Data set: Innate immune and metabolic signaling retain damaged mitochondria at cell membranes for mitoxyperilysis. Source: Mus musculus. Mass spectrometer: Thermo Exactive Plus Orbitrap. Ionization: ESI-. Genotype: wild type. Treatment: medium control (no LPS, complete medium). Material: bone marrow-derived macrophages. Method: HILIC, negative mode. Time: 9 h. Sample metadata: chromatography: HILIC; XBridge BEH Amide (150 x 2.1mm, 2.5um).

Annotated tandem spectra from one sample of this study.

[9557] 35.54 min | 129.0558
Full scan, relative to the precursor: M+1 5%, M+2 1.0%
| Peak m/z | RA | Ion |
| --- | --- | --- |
| 129.056 | 999 | precursor |
| 59.013 | 641 | C2H3O2- loss of C4H6O |
| 85.066 | 324 | C5H9O- loss of CO2 |
| 57.034 | 322 | C3H5O- loss of C3H4O2 |
| 111.045 | 242 | C6H7O2- loss of H2O |
| 85.029 | 113 | C4H5O2- loss of C2H4O |
| 83.050 | 67 | C5H7O- loss of CH2O2 |
| 71.014 | 59 | C3H3O2- loss of C3H6O |
| 126.108 | 56 |  |
| 116.895 | 48 |  |
| 81.095 | 38 |  |
| 54.034 | 34 |  |
What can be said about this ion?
The ion is C6H9O3-. Estimated probability 1.00.

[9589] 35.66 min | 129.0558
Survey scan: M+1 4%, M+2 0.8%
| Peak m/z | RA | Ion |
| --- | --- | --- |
| 129.056 | 999 |  |
| 59.013 | 583 | C2H3O2- loss of C4H6O |
| 57.034 | 301 | C3H5O- loss of C3H4O2 |
| 85.066 | 240 | C5H9O- loss of CO2 |
| 111.045 | 220 | C6H7O2- loss of H2O |
| 83.050 | 75 | C5H7O- loss of CH2O2 |
| 73.029 | 65 | C3H5O2- loss of C3H4O |
| 85.029 | 47 | C4H5O2- loss of C2H4O |
| 71.013 | 41 | C3H3O2- loss of C3H6O |
| 108.863 | 34 |  |
| 127.053 | 31 |  |
| 86.069 | 29 |  |
| 69.098 | 27 |  |
| 83.087 | 25 |  |
Which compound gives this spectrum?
The ion is C6H9O3-. Estimated probability 1.00.

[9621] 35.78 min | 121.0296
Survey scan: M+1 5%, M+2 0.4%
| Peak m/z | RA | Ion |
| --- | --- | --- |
| 121.030 | 999 | precursor |
| 93.034 | 66 | C6H5O- loss of CO |
| 87.968 | 16 |  |
| 66.939 | 14 |  |
| 63.961 | 13 |  |
Which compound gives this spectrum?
Ion C7H5O2-, likely [M-H]- of C7H6O2; structure open. Estimated probability 0.96.
Candidates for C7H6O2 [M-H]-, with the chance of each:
- 3-Hydroxybenzaldehyde, O=Cc1cccc(O)c1, p=0.34
- 2-Hydroxybenzaldehyde, O=Cc1ccccc1O, p=0.04
- not listed, p=0.62

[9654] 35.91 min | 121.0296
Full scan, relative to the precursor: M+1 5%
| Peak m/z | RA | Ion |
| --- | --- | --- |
| 121.030 | 999 | precursor |
| 93.035 | 67 | C6H5O- loss of CO |
| 111.941 | 17 |  |
| 90.023 | 13 |  |
| 77.013 | 13 |  |
| 54.012 | 13 |  |
Best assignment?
Ion C7H5O2-, likely [M-H]- of C7H6O2; structure open. Estimated probability 0.92.
Candidates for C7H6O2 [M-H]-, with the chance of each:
- 3-Hydroxybenzaldehyde, O=Cc1cccc(O)c1, p=0.34
- 2-Hydroxybenzaldehyde, O=Cc1ccccc1O, p=0.04
- not listed, p=0.62

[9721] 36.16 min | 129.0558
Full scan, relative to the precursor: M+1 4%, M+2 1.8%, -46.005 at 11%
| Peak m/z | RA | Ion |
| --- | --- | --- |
| 129.056 | 999 | precursor |
| 59.013 | 509 | C2H3O2- loss of C4H6O |
| 111.045 | 329 | C6H7O2- loss of H2O |
| 57.034 | 268 | C3H5O- loss of C3H4O2 |
| 85.066 | 195 | C5H9O- loss of CO2 |
| 83.050 | 147 | C5H7O- loss of CH2O2 |
| 85.030 | 36 | C4H5O2- loss of C2H4O |
| 74.945 | 34 |  |
| 115.046 | 33 |  |
| 57.938 | 26 |  |
Identity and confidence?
The ion is C6H9O3-. Estimated probability 1.00.

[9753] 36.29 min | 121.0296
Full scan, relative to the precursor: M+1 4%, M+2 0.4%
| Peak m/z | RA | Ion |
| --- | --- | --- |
| 121.030 | 999 | precursor |
| 93.034 | 56 | C6H5O- loss of CO |
| 95.032 | 11 |  |
| 68.909 | 11 |  |
Annotation?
Ion C7H5O2-, likely [M-H]- of C7H6O2; structure open. Estimated probability 0.95.
Candidates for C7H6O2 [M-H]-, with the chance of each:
- 3-Hydroxybenzaldehyde, O=Cc1cccc(O)c1, p=0.34
- 2-Hydroxybenzaldehyde, O=Cc1ccccc1O, p=0.04
- not listed, p=0.62

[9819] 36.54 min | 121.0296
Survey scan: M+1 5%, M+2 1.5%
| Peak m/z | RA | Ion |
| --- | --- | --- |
| 121.030 | 999 | precursor |
| 93.035 | 34 | C6H5O- loss of CO |
| 86.012 | 14 |  |
| 86.880 | 14 |  |
What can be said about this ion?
Ion C7H5O2-, likely [M-H]- of C7H6O2; structure open. Estimated probability 0.94.
Candidates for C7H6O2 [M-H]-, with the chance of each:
- 3-Hydroxybenzaldehyde, O=Cc1cccc(O)c1, p=0.30
- 2-hydroxy-4-methylidenecyclohexa-2,5-dien-1-one, C=C1C=CC(=O)C(O)=C1, p=0.06
- 2-Hydroxybenzaldehyde, O=Cc1ccccc1O, p=0.04
- not listed, p=0.60

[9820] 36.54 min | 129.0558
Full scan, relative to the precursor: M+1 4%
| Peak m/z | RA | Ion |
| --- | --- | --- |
| 129.056 | 999 | precursor |
| 59.013 | 539 | C2H3O2- loss of C4H6O |
| 85.066 | 374 | C5H9O- loss of CO2 |
| 111.045 | 371 | C6H7O2- loss of H2O |
| 57.034 | 347 | C3H5O- loss of C3H4O2 |
| 83.050 | 169 | C5H7O- loss of CH2O2 |
| 85.029 | 40 | C4H5O2- loss of C2H4O |
| 125.907 | 39 |  |
| 60.950 | 39 |  |
| 63.057 | 30 |  |
| 62.007 | 29 |  |
Best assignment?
The ion is C6H9O3-. Estimated probability 1.00.

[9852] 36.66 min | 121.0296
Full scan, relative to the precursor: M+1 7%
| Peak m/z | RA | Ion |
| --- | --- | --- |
| 121.030 | 999 | precursor |
| 93.034 | 34 | C6H5O- loss of CO |
| 103.931 | 17 |  |
| 107.988 | 15 |  |
| 92.026 | 15 | C6H4O-• |
| 115.982 | 14 |  |
Best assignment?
Ion C7H5O2-, likely [M-H]- of C7H6O2; structure open. Estimated probability 0.98.
Candidates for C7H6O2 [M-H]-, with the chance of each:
- 3-Hydroxybenzaldehyde, O=Cc1cccc(O)c1, p=0.38
- 4-hydroxybenzaldehyde, O=Cc1ccc(O)cc1, p=0.11
- not listed, p=0.51

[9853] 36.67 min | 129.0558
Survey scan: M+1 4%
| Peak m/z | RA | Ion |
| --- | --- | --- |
| 129.056 | 999 | precursor |
| 59.013 | 442 | C2H3O2- loss of C4H6O |
| 111.045 | 340 | C6H7O2- loss of H2O |
| 85.066 | 267 | C5H9O- loss of CO2 |
| 57.034 | 265 | C3H5O- loss of C3H4O2 |
| 83.050 | 125 | C5H7O- loss of CH2O2 |
| 85.029 | 74 | C4H5O2- loss of C2H4O |
| 71.013 | 40 | C3H3O2- loss of C3H6O |
| 121.059 | 33 |  |
| 123.162 | 32 |  |
| 53.031 | 28 |  |
| 90.033 | 26 |  |
Best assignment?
The ion is C6H9O3-. Estimated probability 1.00.

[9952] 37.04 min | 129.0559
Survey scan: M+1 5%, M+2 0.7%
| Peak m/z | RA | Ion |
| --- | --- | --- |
| 129.056 | 999 | precursor |
| 59.013 | 582 | C2H3O2- loss of C4H6O |
| 85.066 | 338 | C5H9O- loss of CO2 |
| 57.034 | 322 | C3H5O- loss of C3H4O2 |
| 111.045 | 270 | C6H7O2- loss of H2O |
| 83.050 | 199 | C5H7O- loss of CH2O2 |
| 85.029 | 159 | C4H5O2- loss of C2H4O |
| 73.029 | 68 | C3H5O2- loss of C3H4O |
| 71.013 | 56 | C3H3O2- loss of C3H6O |
| 116.902 | 42 |  |
| 74.025 | 34 |  |
| 53.049 | 33 |  |
Annotation?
The ion is C6H9O3-. Estimated probability 1.00.

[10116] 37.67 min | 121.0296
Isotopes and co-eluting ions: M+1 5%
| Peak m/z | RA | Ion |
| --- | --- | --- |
| 121.030 | 999 | precursor |
| 93.034 | 62 | C6H5O- loss of CO |
| 90.113 | 15 |  |
| 72.896 | 15 |  |
| 53.051 | 12 |  |
What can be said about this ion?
Ion C7H5O2-, likely [M-H]- of C7H6O2; structure open. Estimated probability 0.96.
Candidates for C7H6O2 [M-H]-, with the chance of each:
- 3-Hydroxybenzaldehyde, O=Cc1cccc(O)c1, p=0.30
- 2-hydroxy-4-methylidenecyclohexa-2,5-dien-1-one, C=C1C=CC(=O)C(O)=C1, p=0.04
- 2-Hydroxybenzaldehyde, O=Cc1ccccc1O, p=0.04
- not listed, p=0.62

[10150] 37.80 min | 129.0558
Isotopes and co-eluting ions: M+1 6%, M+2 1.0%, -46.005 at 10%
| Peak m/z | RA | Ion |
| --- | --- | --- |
| 129.056 | 999 | precursor |
| 59.013 | 485 | C2H3O2- loss of C4H6O |
| 111.045 | 407 | C6H7O2- loss of H2O |
| 57.034 | 317 | C3H5O- loss of C3H4O2 |
| 85.066 | 310 | C5H9O- loss of CO2 |
| 83.050 | 78 | C5H7O- loss of CH2O2 |
| 85.029 | 47 | C4H5O2- loss of C2H4O |
| 56.032 | 34 |  |
What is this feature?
The ion is C6H9O3-. Estimated probability 1.00.

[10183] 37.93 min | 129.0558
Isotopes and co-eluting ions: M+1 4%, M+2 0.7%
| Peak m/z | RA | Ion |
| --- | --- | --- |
| 129.056 | 999 | precursor |
| 59.013 | 655 | C2H3O2- loss of C4H6O |
| 57.034 | 294 | C3H5O- loss of C3H4O2 |
| 85.066 | 270 | C5H9O- loss of CO2 |
| 111.045 | 199 | C6H7O2- loss of H2O |
| 83.050 | 186 | C5H7O- loss of CH2O2 |
| 85.029 | 55 | C4H5O2- loss of C2H4O |
| 73.029 | 43 | C3H5O2- loss of C3H4O |
| 127.055 | 35 |  |
| 50.055 | 30 |  |
| 53.080 | 26 |  |
Best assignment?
The ion is C6H9O3-. Estimated probability 1.00.

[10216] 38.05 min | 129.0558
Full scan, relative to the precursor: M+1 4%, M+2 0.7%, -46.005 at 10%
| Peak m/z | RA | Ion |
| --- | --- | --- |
| 129.056 | 999 | precursor |
| 59.013 | 505 | C2H3O2- loss of C4H6O |
| 111.045 | 310 | C6H7O2- loss of H2O |
| 57.034 | 240 | C3H5O- loss of C3H4O2 |
| 85.066 | 202 | C5H9O- loss of CO2 |
| 83.050 | 61 | C5H7O- loss of CH2O2 |
| 85.029 | 38 | C4H5O2- loss of C2H4O |
| 117.153 | 36 |  |
| 109.884 | 31 |  |
| 71.026 | 29 |  |
| 52.955 | 28 |  |
What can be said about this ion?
The ion is C6H9O3-. Estimated probability 1.00.

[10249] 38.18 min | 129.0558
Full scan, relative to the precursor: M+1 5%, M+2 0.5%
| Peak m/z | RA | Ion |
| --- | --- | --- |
| 129.056 | 999 | precursor |
| 59.013 | 600 | C2H3O2- loss of C4H6O |
| 57.034 | 323 | C3H5O- loss of C3H4O2 |
| 85.066 | 279 | C5H9O- loss of CO2 |
| 111.045 | 228 | C6H7O2- loss of H2O |
| 83.050 | 138 | C5H7O- loss of CH2O2 |
| 85.029 | 50 | C4H5O2- loss of C2H4O |
| 62.993 | 32 |  |
| 67.900 | 31 |  |
| 74.032 | 30 |  |
| 52.977 | 27 |  |
Which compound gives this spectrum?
The ion is C6H9O3-. Estimated probability 1.00.

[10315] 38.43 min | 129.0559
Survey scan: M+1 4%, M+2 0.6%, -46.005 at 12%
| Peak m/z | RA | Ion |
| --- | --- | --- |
| 129.056 | 999 | precursor |
| 59.013 | 429 | C2H3O2- loss of C4H6O |
| 57.034 | 345 | C3H5O- loss of C3H4O2 |
| 111.045 | 335 | C6H7O2- loss of H2O |
| 85.066 | 213 | C5H9O- loss of CO2 |
| 83.050 | 74 | C5H7O- loss of CH2O2 |
| 85.029 | 67 | C4H5O2- loss of C2H4O |
| 73.029 | 32 | C3H5O2- loss of C3H4O |
| 95.906 | 28 |  |
| 85.969 | 27 |  |
| 71.013 | 27 | C3H3O2- loss of C3H6O |
What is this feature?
The ion is C6H9O3-. Estimated probability 1.00.

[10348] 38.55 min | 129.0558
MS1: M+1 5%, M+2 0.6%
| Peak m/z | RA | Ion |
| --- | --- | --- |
| 129.056 | 999 | precursor |
| 59.013 | 542 | C2H3O2- loss of C4H6O |
| 57.034 | 377 | C3H5O- loss of C3H4O2 |
| 111.045 | 376 | C6H7O2- loss of H2O |
| 85.066 | 333 | C5H9O- loss of CO2 |
| 83.050 | 202 | C5H7O- loss of CH2O2 |
| 85.029 | 157 | C4H5O2- loss of C2H4O |
| 73.029 | 42 | C3H5O2- loss of C3H4O |
Which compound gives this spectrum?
The ion is C6H9O3-. Estimated probability 1.00.

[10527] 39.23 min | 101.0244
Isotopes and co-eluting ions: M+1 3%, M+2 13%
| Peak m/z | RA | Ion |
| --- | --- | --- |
| 57.034 | 999 | C3H5O- loss of CO2 |
| 101.024 | 630 | precursor |
| 68.998 | 413 | C3HO2- loss of CH4O |
| 59.013 | 88 | C2H3O2- loss of C2H2O |
Annotation?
The ion is C4H5O3-. Estimated probability 0.98.

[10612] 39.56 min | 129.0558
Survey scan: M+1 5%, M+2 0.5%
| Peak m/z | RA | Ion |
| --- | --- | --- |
| 129.056 | 999 | precursor |
| 59.013 | 526 | C2H3O2- loss of C4H6O |
| 111.045 | 307 | C6H7O2- loss of H2O |
| 57.034 | 287 | C3H5O- loss of C3H4O2 |
| 85.066 | 286 | C5H9O- loss of CO2 |
| 83.050 | 129 | C5H7O- loss of CH2O2 |
| 85.029 | 58 | C4H5O2- loss of C2H4O |
| 99.052 | 31 |  |
| 55.960 | 24 |  |
Best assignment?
The ion is C6H9O3-. Estimated probability 1.00.

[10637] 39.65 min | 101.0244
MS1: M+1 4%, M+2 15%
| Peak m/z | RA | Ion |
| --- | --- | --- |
| 57.034 | 999 | C3H5O- loss of CO2 |
| 101.024 | 545 | precursor |
| 68.998 | 274 | C3HO2- loss of CH4O |
| 81.883 | 130 |  |
Which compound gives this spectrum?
The ion is C4H5O3-. Estimated probability 1.00.

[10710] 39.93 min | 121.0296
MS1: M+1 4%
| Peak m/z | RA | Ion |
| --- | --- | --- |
| 121.030 | 999 | precursor |
| 93.034 | 64 | C6H5O- loss of CO |
| 100.069 | 14 |  |
| 111.948 | 13 |  |
| 95.119 | 13 |  |
| 107.969 | 12 |  |
What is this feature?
Ion C7H5O2-, likely [M-H]- of C7H6O2; structure open. Estimated probability 0.94.
Candidates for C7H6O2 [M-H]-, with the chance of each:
- 3-Hydroxybenzaldehyde, O=Cc1cccc(O)c1, p=0.34
- 2-hydroxy-4-methylidenecyclohexa-2,5-dien-1-one, C=C1C=CC(=O)C(O)=C1, p=0.05
- 2-Hydroxybenzaldehyde, O=Cc1ccccc1O, p=0.03
- not listed, p=0.58

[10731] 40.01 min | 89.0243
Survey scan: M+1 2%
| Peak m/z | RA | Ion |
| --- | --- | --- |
| 89.024 | 999 | precursor |
| 59.013 | 637 | C2H3O2- loss of CH2O |
| 60.993 | 319 | CHO3- loss of C2H4 |
| 72.937 | 31 |  |
| 71.013 | 29 | C3H3O2- loss of H2O |
| 54.026 | 24 |  |
What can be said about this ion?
Ion C3H5O3-, likely [M-H]- of C3H6O3; structure open. Estimated probability 0.89.
Candidates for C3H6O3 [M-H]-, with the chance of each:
- 3-hydroxypropionic acid, O=C(O)CCO, p=0.49
- Dihydroxyacetone, O=C(CO)CO, p=0.14
- oxetane-2,2-diol, OC1(O)CCO1, p=0.03
- not listed, p=0.34

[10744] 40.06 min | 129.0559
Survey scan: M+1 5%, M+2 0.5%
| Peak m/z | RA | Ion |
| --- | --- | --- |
| 129.056 | 999 | precursor |
| 59.013 | 526 | C2H3O2- loss of C4H6O |
| 111.045 | 332 | C6H7O2- loss of H2O |
| 57.034 | 292 | C3H5O- loss of C3H4O2 |
| 85.066 | 269 | C5H9O- loss of CO2 |
| 83.050 | 118 | C5H7O- loss of CH2O2 |
| 85.029 | 61 | C4H5O2- loss of C2H4O |
| 71.013 | 35 | C3H3O2- loss of C3H6O |
| 96.037 | 27 |  |
| 51.924 | 25 |  |
| 51.042 | 21 |  |
Annotation?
The ion is C6H9O3-. Estimated probability 1.00.

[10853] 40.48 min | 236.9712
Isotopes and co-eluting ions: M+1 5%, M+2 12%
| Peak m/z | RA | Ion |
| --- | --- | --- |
| 59.013 | 999 | C2H3O2- |
| 133.968 | 101 |  |
| 177.958 | 66 |  |
| 194.982 | 46 |  |
What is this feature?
Level 4: C6H6O8S | [M-H]-.

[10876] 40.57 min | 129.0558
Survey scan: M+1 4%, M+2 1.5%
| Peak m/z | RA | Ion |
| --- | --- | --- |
| 129.056 | 999 | precursor |
| 59.013 | 409 | C2H3O2- loss of C4H6O |
| 111.045 | 369 | C6H7O2- loss of H2O |
| 85.066 | 320 | C5H9O- loss of CO2 |
| 57.034 | 286 | C3H5O- loss of C3H4O2 |
| 83.050 | 86 | C5H7O- loss of CH2O2 |
| 71.013 | 68 | C3H3O2- loss of C3H6O |
| 73.029 | 49 | C3H5O2- loss of C3H4O |
| 94.860 | 37 |  |
| 85.029 | 37 | C4H5O2- loss of C2H4O |
| 108.991 | 31 |  |
| 52.006 | 30 |  |
| 54.080 | 27 |  |
Annotation?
The ion is C6H9O3-. Estimated probability 1.00.

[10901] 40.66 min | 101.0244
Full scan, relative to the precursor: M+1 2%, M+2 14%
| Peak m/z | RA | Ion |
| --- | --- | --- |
| 57.034 | 999 | C3H5O- loss of CO2 |
| 101.024 | 725 | precursor |
| 68.998 | 169 | C3HO2- loss of CH4O |
| 77.940 | 106 |  |
Identity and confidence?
The ion is C4H5O3-. Estimated probability 1.00.

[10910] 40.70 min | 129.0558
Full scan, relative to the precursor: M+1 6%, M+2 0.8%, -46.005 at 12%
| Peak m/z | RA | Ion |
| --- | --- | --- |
| 129.056 | 999 | precursor |
| 59.013 | 424 | C2H3O2- loss of C4H6O |
| 111.045 | 391 | C6H7O2- loss of H2O |
| 57.034 | 298 | C3H5O- loss of C3H4O2 |
| 85.066 | 212 | C5H9O- loss of CO2 |
| 85.029 | 97 | C4H5O2- loss of C2H4O |
| 83.050 | 92 | C5H7O- loss of CH2O2 |
| 78.064 | 37 |  |
| 123.881 | 36 |  |
Annotation?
The ion is C6H9O3-. Estimated probability 1.00.

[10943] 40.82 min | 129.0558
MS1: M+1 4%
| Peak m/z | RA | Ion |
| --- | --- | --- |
| 129.056 | 999 | precursor |
| 59.013 | 588 | C2H3O2- loss of C4H6O |
| 85.066 | 453 | C5H9O- loss of CO2 |
| 57.034 | 291 | C3H5O- loss of C3H4O2 |
| 83.050 | 279 | C5H7O- loss of CH2O2 |
| 111.045 | 265 | C6H7O2- loss of H2O |
| 107.925 | 41 |  |
| 97.050 | 38 |  |
| 72.928 | 36 |  |
Identity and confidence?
The ion is C6H9O3-. Estimated probability 1.00.
